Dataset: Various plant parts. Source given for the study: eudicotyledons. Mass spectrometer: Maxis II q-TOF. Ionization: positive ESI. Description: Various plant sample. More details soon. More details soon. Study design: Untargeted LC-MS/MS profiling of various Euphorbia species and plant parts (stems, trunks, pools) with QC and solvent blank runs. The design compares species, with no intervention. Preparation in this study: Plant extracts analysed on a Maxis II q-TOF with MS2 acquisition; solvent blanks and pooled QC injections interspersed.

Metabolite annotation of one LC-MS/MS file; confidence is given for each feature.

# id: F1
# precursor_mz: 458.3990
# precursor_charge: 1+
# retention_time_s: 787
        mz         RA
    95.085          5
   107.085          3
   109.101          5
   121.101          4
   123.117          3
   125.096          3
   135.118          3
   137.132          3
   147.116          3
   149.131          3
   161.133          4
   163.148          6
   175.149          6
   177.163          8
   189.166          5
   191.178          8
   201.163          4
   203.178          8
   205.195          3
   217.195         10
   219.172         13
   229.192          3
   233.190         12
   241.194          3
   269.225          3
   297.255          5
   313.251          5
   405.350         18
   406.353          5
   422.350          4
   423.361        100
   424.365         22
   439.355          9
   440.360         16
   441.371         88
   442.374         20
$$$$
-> Composition C30H52NO2+; not identified further.
Annotated peaks: 95.085: C7H11+; 109.101: C8H13+; 177.163: C13H21+; 191.178: C14H23+; 201.163: C15H21+; 203.178: C15H23+; 217.195: C16H25+; 233.190: C16H25O+; 405.350: C30H45+ (loss of 2 H2O + NH3); 423.361: C30H47O+ (loss of H2O + NH3); 441.371: C30H49O2+ (loss of NH3)

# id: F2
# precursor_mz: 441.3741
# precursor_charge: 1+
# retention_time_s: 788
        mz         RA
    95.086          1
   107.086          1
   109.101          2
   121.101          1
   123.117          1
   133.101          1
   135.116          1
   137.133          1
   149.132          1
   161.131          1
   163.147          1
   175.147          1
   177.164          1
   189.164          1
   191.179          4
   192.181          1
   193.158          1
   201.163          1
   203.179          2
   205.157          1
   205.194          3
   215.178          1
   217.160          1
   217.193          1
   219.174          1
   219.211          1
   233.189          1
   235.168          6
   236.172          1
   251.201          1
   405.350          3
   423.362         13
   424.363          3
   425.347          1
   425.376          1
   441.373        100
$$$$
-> Composition C30H49O2+; not identified further.
Annotated peaks: 95.086: C7H11+; 107.086: C8H11+; 109.101: C8H13+; 137.133: C10H17+; 177.164: C13H21+; 189.164: C14H21+; 191.179: C14H23+; 193.158: C13H21O+; 201.163: C15H21+; 203.179: C15H23+; 205.194: C15H25+; 215.178: C16H23+; 217.160: C15H21O+; 219.174: C15H23O+; 219.211: C16H27+; 233.189: C16H25O+; 235.168: C15H23O2+; 251.201: C16H27O2+ (loss of C14H22); 405.350: C30H45+ (loss of 2 H2O); 423.362: C30H47O+ (loss of H2O); 441.373: C30H49O2+ (precursor)

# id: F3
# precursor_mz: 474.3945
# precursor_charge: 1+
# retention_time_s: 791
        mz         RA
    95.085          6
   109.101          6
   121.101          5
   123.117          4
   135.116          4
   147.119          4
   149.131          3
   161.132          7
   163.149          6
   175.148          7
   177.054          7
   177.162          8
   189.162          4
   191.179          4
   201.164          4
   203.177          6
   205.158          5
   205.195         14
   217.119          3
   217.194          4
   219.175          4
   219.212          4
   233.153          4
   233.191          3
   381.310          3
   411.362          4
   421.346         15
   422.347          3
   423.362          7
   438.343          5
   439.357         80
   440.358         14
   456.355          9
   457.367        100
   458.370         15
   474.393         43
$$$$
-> Composition C30H52NO3+; not identified further.
Annotated peaks: 95.085: C7H11+; 109.101: C8H13+; 177.054: C10H9O3+; 191.179: C14H23+; 201.164: C15H21+; 205.158: C14H21O+; 205.195: C15H25+; 219.175: C15H23O+; 411.362: C29H47O+ (loss of CH5NO2); 421.346: C30H45O+ (loss of 2 H2O + NH3); 439.357: C30H47O2+ (loss of H2O + NH3); 457.367: C30H49O3+ (loss of NH3); 474.393: C30H52NO3+ (precursor)

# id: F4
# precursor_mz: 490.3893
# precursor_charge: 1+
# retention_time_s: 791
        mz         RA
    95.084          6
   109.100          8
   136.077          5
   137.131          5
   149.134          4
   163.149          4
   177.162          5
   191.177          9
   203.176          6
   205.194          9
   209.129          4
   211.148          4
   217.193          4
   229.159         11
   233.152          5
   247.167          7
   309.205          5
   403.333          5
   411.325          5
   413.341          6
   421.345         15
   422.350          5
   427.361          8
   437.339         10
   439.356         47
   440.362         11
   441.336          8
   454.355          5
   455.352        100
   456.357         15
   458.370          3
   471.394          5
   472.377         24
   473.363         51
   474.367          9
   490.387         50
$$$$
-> Composition C30H52NO4+; not identified further.
Annotated peaks: 109.100: C8H13+; 211.148: C16H19+; 229.159: C16H21O+; 309.205: C18H29O4+ (loss of C12H23N); 411.325: C28H43O2+ (loss of C2H9NO2); 413.341: C28H45O2+ (loss of C2H7NO2); 441.336: C29H45O3+ (loss of CH7NO); 455.352: C30H47O3+ (loss of H2O + NH3); 472.377: C30H50NO3+ (loss of H2O); 473.363: C30H49O4+ (loss of NH3); 490.387: C30H52NO4+ (precursor)

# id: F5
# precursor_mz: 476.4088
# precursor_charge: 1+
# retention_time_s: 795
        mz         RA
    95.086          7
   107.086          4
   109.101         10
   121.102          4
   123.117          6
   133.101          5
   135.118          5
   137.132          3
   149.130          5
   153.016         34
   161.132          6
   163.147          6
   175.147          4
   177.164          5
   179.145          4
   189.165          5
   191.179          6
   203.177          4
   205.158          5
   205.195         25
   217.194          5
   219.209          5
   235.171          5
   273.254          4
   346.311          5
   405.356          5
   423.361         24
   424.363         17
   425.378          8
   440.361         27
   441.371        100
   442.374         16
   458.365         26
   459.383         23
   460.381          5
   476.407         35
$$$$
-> C30H54NO3+; most likely C30H50O3 as [M+NH4]+. No structure assigned.
Annotated peaks: 95.086: C7H11+; 107.086: C8H11+; 109.101: C8H13+; 177.164: C13H21+; 189.165: C14H21+; 191.179: C14H23+; 205.158: C14H21O+; 205.195: C15H25+; 346.311: C23H40NO+ (loss of C7H14O2); 423.361: C30H47O+ (loss of 2 H2O + NH3); 441.371: C30H49O2+ (loss of H2O + NH3); 459.383: C30H51O3+ (loss of NH3); 460.381: C29H50NO3+ (loss of CH4); 476.407: C30H54NO3+ (precursor)

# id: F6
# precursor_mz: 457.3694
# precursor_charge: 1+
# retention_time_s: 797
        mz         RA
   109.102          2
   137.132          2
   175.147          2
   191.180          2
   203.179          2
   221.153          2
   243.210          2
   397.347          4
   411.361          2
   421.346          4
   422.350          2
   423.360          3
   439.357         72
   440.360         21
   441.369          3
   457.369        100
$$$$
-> Composition C30H49O3+; not identified further.
Annotated peaks: 397.347: C28H45O+ (loss of C2H4O2); 421.346: C30H45O+ (loss of 2 H2O); 439.357: C30H47O2+ (loss of H2O); 457.369: C30H49O3+ (precursor)

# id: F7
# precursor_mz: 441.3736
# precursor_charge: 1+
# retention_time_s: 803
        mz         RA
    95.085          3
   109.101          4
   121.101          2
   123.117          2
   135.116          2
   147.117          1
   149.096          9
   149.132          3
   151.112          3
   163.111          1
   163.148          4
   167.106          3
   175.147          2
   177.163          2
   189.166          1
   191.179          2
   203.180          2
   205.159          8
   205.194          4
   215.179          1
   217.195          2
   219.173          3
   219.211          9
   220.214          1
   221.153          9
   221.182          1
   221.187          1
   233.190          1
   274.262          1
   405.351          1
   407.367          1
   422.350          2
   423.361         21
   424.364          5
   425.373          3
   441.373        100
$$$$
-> Composition C30H49O2+; not identified further.
Annotated peaks: 95.085: C7H11+; 109.101: C8H13+; 149.096: C10H13O+; 151.112: C10H15O+; 163.111: C11H15O+; 167.106: C10H15O2+; 191.179: C14H23+; 203.180: C15H23+; 205.159: C14H21O+; 205.194: C15H25+; 215.179: C16H23+; 217.195: C16H25+; 219.211: C16H27+; 221.153: C14H21O2+; 233.190: C16H25O+; 405.351: C30H45+ (loss of 2 H2O); 423.361: C30H47O+ (loss of H2O); 441.373: C30H49O2+ (precursor)

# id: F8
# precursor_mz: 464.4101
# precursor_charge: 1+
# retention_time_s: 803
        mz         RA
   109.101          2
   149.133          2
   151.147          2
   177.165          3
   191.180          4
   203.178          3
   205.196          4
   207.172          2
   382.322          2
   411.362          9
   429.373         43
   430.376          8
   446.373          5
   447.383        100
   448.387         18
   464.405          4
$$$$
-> C29H54NO3+; most likely C29H50O3 as [M+NH4]+. No structure assigned.
Annotated peaks: 411.362: C29H47O+ (loss of 2 H2O + NH3); 429.373: C29H49O2+ (loss of H2O + NH3); 447.383: C29H51O3+ (loss of NH3); 464.405: C29H54NO3+ (precursor)

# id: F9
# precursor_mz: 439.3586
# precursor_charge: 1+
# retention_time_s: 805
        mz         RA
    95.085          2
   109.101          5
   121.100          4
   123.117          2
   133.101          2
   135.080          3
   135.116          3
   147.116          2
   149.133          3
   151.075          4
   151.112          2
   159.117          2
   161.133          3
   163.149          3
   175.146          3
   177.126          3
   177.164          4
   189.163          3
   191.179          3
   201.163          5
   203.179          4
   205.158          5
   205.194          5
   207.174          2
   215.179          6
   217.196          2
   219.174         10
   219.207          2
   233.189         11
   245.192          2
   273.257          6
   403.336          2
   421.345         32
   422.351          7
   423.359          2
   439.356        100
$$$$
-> Composition C30H47O2+; not identified further.
Annotated peaks: 95.085: C7H11+; 109.101: C8H13+; 135.080: C9H11O+; 151.075: C9H11O2+; 151.112: C10H15O+; 159.117: C12H15+; 177.164: C13H21+; 189.163: C14H21+; 191.179: C14H23+; 201.163: C15H21+; 203.179: C15H23+; 205.158: C14H21O+; 205.194: C15H25+; 207.174: C14H23O+; 215.179: C16H23+; 217.196: C16H25+; 219.174: C15H23O+; 233.189: C16H25O+; 273.257: C20H33+ (loss of C10H14O2); 403.336: C30H43+ (loss of 2 H2O); 421.345: C30H45O+ (loss of H2O); 439.356: C30H47O2+ (precursor)

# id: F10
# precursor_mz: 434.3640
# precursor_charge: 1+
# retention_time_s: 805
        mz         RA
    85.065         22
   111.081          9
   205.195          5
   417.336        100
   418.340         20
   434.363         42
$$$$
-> Tentative composition C27H48NO3+.
Annotated peaks: 85.065: C5H9O+; 111.081: C7H11O+; 205.195: C15H25+; 417.336: C27H45O3+ (loss of NH3); 434.363: C27H48NO3+ (precursor)

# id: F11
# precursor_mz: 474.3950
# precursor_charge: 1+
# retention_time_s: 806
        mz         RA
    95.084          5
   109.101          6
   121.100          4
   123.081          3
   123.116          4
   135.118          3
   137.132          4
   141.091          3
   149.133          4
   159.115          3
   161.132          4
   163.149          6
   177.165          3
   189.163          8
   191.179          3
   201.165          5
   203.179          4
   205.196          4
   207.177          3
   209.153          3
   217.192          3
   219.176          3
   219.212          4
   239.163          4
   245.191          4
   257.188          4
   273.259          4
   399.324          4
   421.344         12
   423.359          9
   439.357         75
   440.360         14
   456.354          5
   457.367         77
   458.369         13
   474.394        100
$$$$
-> Composition C30H52NO3+; not identified further.
Annotated peaks: 109.101: C8H13+; 137.132: C10H17+; 141.091: C8H13O2+; 177.165: C13H21+; 189.163: C14H21+; 191.179: C14H23+; 203.179: C15H23+; 205.196: C15H25+; 209.153: C13H21O2+; 219.212: C16H27+; 239.163: C14H23O3+; 245.191: C17H25O+; 273.259: C20H33+; 399.324: C27H43O2+ (loss of C3H9NO); 421.344: C30H45O+ (loss of 2 H2O + NH3); 439.357: C30H47O2+ (loss of H2O + NH3); 457.367: C30H49O3+ (loss of NH3); 474.394: C30H52NO3+ (precursor)

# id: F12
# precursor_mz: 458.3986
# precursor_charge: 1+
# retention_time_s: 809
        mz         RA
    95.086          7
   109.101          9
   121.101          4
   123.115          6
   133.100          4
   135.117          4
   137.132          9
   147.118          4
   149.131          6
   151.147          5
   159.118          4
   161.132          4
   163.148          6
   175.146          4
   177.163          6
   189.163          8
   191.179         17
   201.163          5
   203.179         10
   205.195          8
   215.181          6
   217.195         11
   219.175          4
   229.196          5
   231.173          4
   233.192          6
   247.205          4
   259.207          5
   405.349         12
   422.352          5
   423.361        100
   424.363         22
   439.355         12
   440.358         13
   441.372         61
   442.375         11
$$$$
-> C30H52NO2+; most likely C30H48O2 as [M+NH4]+. No structure assigned.
Annotated peaks: 95.086: C7H11+; 109.101: C8H13+; 137.132: C10H17+; 151.147: C11H19+; 177.163: C13H21+; 189.163: C14H21+; 191.179: C14H23+; 201.163: C15H21+; 203.179: C15H23+; 205.195: C15H25+; 217.195: C16H25+; 219.175: C15H23O+; 229.196: C17H25+; 247.205: C17H27O+; 259.207: C18H27O+ (loss of C12H25NO); 423.361: C30H47O+ (loss of H2O + NH3); 441.372: C30H49O2+ (loss of NH3)

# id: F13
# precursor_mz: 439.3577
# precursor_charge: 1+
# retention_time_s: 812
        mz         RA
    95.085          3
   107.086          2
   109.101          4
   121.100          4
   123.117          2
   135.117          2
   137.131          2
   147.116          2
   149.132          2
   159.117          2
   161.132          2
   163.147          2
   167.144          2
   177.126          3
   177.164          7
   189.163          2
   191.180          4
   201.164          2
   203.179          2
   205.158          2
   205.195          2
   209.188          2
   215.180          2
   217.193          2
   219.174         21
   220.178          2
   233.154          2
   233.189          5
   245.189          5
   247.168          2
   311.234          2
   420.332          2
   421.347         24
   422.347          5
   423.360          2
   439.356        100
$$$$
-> Composition C30H47O2+; not identified further.
Annotated peaks: 95.085: C7H11+; 107.086: C8H11+; 109.101: C8H13+; 159.117: C12H15+; 167.144: C11H19O+; 177.164: C13H21+; 189.163: C14H21+; 191.180: C14H23+; 201.164: C15H21+; 203.179: C15H23+; 205.158: C14H21O+; 205.195: C15H25+; 215.180: C16H23+; 219.174: C15H23O+; 233.154: C15H21O2+; 233.189: C16H25O+; 245.189: C17H25O+ (loss of C13H22O); 247.168: C16H23O2+ (loss of C14H24); 421.347: C30H45O+ (loss of H2O); 439.356: C30H47O2+ (precursor)

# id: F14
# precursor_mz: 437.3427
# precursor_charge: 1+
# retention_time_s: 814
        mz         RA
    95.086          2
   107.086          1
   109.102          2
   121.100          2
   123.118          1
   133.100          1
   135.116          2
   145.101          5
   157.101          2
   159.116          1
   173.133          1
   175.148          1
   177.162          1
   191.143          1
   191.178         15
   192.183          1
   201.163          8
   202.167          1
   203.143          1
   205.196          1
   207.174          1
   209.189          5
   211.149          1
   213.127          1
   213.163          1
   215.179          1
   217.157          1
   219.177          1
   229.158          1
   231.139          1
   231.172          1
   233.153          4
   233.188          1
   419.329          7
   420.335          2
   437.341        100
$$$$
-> Composition C30H45O2+; not identified further.
Annotated peaks: 95.086: C7H11+; 107.086: C8H11+; 109.102: C8H13+; 145.101: C11H13+; 157.101: C12H13+; 159.116: C12H15+; 173.133: C13H17+; 191.143: C13H19O+; 191.178: C14H23+; 201.163: C15H21+; 203.143: C14H19O+; 205.196: C15H25+; 207.174: C14H23O+; 209.189: C14H25O+; 211.149: C16H19+; 213.127: C15H17O+; 213.163: C16H21+; 215.179: C16H23+; 229.158: C16H21O+; 231.139: C15H19O2+; 233.153: C15H21O2+; 419.329: C30H43O+ (loss of H2O); 437.341: C30H45O2+ (precursor)

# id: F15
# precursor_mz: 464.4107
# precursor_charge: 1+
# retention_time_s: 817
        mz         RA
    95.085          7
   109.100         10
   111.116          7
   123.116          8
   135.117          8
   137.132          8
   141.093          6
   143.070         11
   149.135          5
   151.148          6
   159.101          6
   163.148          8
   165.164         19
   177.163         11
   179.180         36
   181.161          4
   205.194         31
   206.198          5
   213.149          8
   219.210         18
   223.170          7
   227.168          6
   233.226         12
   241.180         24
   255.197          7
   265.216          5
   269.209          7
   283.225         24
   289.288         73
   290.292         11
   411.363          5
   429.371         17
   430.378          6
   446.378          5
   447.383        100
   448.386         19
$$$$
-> Tentative composition C29H54NO3+.
Annotated peaks: 95.085: C7H11+; 111.116: C8H15+; 137.132: C10H17+; 143.070: C7H11O3+; 151.148: C11H19+; 159.101: C8H15O3+; 165.164: C12H21+; 177.163: C13H21+; 179.180: C13H23+; 205.194: C15H25+; 213.149: C12H21O3+; 219.210: C16H27+; 223.170: C14H23O2+; 233.226: C17H29+; 241.180: C14H25O3+; 265.216: C17H29O2+ (loss of C12H25NO); 289.288: C21H37+ (loss of C8H17NO3); 411.363: C29H47O+ (loss of 2 H2O + NH3); 429.371: C29H49O2+ (loss of H2O + NH3); 447.383: C29H51O3+ (loss of NH3)

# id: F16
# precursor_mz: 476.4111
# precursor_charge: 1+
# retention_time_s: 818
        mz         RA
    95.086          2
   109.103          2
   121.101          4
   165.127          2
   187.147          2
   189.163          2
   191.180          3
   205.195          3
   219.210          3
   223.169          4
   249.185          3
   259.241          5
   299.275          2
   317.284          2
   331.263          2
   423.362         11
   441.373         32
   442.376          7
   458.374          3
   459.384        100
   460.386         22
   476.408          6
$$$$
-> Composition C30H54NO3+; not identified further.
Annotated peaks: 223.169: C14H23O2+; 259.241: C19H31+; 423.362: C30H47O+ (loss of 2 H2O + NH3); 441.373: C30H49O2+ (loss of H2O + NH3); 459.384: C30H51O3+ (loss of NH3); 476.408: C30H54NO3+ (precursor)

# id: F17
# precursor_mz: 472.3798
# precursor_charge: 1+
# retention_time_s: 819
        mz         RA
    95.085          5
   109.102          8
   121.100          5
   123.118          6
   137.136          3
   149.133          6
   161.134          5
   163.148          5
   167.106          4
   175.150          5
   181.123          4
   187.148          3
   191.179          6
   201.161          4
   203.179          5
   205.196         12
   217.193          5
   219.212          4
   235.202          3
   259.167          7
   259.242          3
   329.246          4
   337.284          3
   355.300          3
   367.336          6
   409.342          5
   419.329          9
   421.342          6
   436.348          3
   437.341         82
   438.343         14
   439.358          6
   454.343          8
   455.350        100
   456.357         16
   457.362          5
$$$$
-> Composition C30H50NO3+; not identified further.
Annotated peaks: 95.085: C7H11+; 109.102: C8H13+; 167.106: C10H15O2+; 191.179: C14H23+; 203.179: C15H23+; 205.196: C15H25+; 329.246: C22H33O2+ (loss of C8H17NO); 367.336: C27H43+ (loss of C3H7NO3); 419.329: C30H43O+ (loss of 2 H2O + NH3); 437.341: C30H45O2+ (loss of H2O + NH3); 455.350: C30H47O3+ (loss of NH3)

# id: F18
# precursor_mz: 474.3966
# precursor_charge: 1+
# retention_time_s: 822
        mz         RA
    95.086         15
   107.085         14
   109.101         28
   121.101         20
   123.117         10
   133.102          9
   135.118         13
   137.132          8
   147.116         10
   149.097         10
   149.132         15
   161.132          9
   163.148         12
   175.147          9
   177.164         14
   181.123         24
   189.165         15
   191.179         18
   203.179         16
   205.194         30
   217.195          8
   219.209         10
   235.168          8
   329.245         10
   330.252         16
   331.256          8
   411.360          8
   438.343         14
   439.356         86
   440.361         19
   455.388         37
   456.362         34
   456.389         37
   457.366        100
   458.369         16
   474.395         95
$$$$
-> C30H52NO3+; most likely C30H48O3 as [M+NH4]+. No structure assigned.
Annotated peaks: 95.086: C7H11+; 107.085: C8H11+; 109.101: C8H13+; 137.132: C10H17+; 177.164: C13H21+; 181.123: C11H17O2+; 189.165: C14H21+; 191.179: C14H23+; 203.179: C15H23+; 205.194: C15H25+; 217.195: C16H25+; 411.360: C29H47O+ (loss of CH5NO2); 439.356: C30H47O2+ (loss of H2O + NH3); 457.366: C30H49O3+ (loss of NH3); 474.395: C30H52NO3+ (precursor)
